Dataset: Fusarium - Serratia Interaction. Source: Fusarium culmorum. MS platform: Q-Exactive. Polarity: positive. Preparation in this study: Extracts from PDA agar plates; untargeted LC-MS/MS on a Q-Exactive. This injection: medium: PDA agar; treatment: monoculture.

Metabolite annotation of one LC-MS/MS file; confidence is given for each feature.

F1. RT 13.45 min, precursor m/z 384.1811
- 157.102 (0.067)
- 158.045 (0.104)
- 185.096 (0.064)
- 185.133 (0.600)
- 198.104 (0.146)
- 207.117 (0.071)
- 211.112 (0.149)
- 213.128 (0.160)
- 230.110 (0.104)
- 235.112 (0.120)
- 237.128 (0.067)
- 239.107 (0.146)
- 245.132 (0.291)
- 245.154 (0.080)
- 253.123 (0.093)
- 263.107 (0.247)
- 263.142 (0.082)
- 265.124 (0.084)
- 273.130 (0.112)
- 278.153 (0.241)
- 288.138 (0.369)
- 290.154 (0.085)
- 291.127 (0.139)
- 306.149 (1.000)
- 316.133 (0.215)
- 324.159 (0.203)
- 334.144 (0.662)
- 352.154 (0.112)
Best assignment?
Main product ions: 334.144 C21H20NO3+, 306.149 C20H20NO2+, 288.138 C20H18NO+, 263.107 C18H15O2+, 245.132 C19H17+, 185.133 C14H17+. The ion is C22H26NO5+.

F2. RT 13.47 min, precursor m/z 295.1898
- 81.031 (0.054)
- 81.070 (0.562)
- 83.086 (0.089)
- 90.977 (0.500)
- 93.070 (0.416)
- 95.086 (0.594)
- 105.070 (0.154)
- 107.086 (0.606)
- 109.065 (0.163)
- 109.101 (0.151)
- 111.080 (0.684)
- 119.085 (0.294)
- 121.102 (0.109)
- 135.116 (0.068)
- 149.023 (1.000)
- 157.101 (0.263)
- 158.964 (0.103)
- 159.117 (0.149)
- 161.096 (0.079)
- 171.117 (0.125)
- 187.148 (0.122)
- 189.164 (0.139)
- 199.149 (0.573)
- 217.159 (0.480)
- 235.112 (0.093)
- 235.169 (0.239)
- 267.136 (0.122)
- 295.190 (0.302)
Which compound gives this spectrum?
Assigned ions: 199.149 C15H19+, 149.023 C8H5O3+, 111.080 C7H11O+, 107.086 C8H11+, 95.086 C7H11+, 81.070 C6H9+. Ion C17H27O4+, likely [M+H]+ of C17H26O4; structure open.
Structure candidates for C17H26O4 [M+H]+, most likely first: 2-deoxy-11-epi-12-acetyl-3 alpha-hydroxysambucoin, CC(=O)OC12COC3C=C(C)CCC3(C)C1(C)CC(O)C2 (0.24) | not listed (0.76)

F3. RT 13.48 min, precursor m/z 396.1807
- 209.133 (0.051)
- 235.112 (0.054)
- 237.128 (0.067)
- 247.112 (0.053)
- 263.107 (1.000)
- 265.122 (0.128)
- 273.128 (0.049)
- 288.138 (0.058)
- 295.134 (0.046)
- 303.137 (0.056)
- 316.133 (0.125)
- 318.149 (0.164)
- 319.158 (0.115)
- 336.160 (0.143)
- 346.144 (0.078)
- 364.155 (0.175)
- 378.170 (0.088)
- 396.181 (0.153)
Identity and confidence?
Assigned ions: 364.155 C22H22NO4+, 318.149 C21H20NO2+, 263.107 C18H15O2+. The ion is C23H26NO5+.

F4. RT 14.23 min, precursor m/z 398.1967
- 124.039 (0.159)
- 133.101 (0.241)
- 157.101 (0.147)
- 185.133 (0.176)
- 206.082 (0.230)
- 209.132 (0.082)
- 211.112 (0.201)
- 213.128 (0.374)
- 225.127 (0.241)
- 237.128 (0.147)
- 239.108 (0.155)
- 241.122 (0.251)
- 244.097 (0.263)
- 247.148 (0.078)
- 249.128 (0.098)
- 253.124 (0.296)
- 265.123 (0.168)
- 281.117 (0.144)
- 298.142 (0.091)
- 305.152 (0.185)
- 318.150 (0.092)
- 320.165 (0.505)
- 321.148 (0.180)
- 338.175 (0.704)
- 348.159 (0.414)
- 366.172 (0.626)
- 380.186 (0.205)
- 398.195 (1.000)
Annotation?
Assigned ions: 366.172 C22H24NO4+, 338.175 C21H24NO3+, 320.165 C21H22NO2+. The ion is C23H28NO5+.

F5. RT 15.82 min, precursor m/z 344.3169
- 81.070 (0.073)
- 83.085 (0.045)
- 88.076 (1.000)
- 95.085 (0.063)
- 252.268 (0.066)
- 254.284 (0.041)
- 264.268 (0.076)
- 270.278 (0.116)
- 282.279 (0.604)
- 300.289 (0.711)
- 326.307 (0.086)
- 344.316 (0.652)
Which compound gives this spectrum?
Assigned ions: 326.307 C20H40NO2+, 300.289 C18H38NO2+, 282.279 C18H36NO+, 270.278 C17H36NO+, 264.268 C18H34N+, 88.076 C4H10NO+. The ion is C20H42NO3+.
